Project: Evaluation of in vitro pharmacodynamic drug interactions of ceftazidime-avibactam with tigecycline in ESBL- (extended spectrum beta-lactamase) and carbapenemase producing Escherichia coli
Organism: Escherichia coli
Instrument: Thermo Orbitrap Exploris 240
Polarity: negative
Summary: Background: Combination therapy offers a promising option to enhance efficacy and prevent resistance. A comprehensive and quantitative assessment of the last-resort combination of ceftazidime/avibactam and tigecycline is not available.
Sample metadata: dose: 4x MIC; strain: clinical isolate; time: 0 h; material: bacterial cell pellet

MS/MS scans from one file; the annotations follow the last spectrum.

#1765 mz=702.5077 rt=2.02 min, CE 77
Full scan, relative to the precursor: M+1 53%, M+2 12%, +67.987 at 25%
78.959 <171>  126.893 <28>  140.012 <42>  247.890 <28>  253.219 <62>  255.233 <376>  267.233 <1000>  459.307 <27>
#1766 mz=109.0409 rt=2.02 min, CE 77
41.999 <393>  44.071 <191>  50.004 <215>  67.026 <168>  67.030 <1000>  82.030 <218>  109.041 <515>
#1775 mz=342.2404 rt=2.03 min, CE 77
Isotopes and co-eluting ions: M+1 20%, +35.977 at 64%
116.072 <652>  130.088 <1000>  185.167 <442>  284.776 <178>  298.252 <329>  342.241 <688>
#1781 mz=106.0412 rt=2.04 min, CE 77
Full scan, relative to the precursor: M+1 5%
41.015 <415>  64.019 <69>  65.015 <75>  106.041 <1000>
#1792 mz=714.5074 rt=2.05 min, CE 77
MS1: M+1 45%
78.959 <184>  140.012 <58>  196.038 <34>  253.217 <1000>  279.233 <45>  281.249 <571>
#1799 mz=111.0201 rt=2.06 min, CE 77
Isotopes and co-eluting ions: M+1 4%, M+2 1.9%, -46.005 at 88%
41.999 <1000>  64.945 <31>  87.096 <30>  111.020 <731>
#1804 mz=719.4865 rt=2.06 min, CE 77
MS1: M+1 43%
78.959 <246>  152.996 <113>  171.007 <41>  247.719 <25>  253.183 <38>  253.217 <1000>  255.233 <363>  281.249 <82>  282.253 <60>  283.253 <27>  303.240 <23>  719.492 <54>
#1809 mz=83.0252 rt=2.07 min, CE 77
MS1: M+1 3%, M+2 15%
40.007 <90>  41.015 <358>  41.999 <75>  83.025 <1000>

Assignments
1765 (702.5077): Level 3: PE 16:0_17:1 | C38H74NO8P | [M-H]-.
Peak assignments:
  78.959 = O3P-
  140.012 = C2H7NO4P-
  255.233 = C16H31O2-
  267.233 = C17H31O2-
1766 (109.0409): Ion C5H5N2O-, likely [M-H]- of C5H6N2O; structure open.
Ranked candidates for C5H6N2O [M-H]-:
  6% 1-(1H-pyrazol-4-yl)ethanone, CC(=O)c1cn[nH]c1
  6% 1-Acetylimidazole, CC(=O)n1ccnc1
  4% 1-(1H-imidazol-5-yl)ethanone, CC(=O)c1cnc[nH]1
  4% N-(1-cyanoethenyl)acetamide, C=C(C#N)NC(C)=O
  80% not listed
Peak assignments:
  41.999 = CNO- (C4H5N lost)
  50.004 = C3N- (C2H5NO lost)
  67.030 = C3H3N2- (C2H2O lost)
  82.030 = C4H4NO- (HCN lost)
  109.041 = C5H5N2O- precursor
1775 (342.2404): Ion C17H32N3O4-, likely [M-H]- of C17H33N3O4; structure open. Class: Polypeptides.
Peak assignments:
  116.072 = C5H10NO2-
  130.088 = C6H12NO2-
  185.167 = C10H21N2O-
  342.241 = C17H32N3O4- precursor
1781 (106.0412): Ion C5H4N3-, likely [M-H]- of C5H5N3; structure open.
Ranked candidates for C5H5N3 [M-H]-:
  11% 5-ethynyl-1H-imidazol-2-amine, C#Cc1cnc(N)[nH]1
  4% CC(CC#N)=NC#N (in silico)
  85% not listed
Peak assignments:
  64.019 = C4H2N- (CH2N2 lost)
  65.015 = C3HN2- (C2H3N lost)
  106.041 = C5H4N3- precursor
1792 (714.5074): [M-H]- of PE 16:1_18:1, C39H74NO8P (rule-based lipid annotation).
Peak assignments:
  78.959 = O3P-
  140.012 = C2H7NO4P-
  253.217 = C16H29O2-
  279.233 = C18H31O2-
  281.249 = C18H33O2-
1799 (111.0201): Composition C4H3N2O2-; not identified further.
Peak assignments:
  41.999 = CNO- (C3H3NO lost)
  111.020 = C4H3N2O2- precursor
1804 (719.4865): Fragments are those of a phosphatidylglycerol (or its isomer BMP). Mass fits PG 16:0_16:1, C38H73O10P, as [M-H]-.
Peak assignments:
  78.959 = O3P-
  152.996 = C3H6O5P-
  171.007 = C3H8O6P-
  253.217 = C16H29O2-
  255.233 = C16H31O2-
  281.249 = C18H33O2-
  719.492 = C38H72O10P- precursor
1809 (83.0252): Ion C3H3N2O-, likely [M-H]- of C3H4N2O; structure open.
Ranked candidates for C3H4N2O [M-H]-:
  24% N-cyanoacetamide, CC(=O)NC#N
  76% not listed
Peak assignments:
  41.999 = CNO- (C2H3N lost)
  83.025 = C3H3N2O- precursor
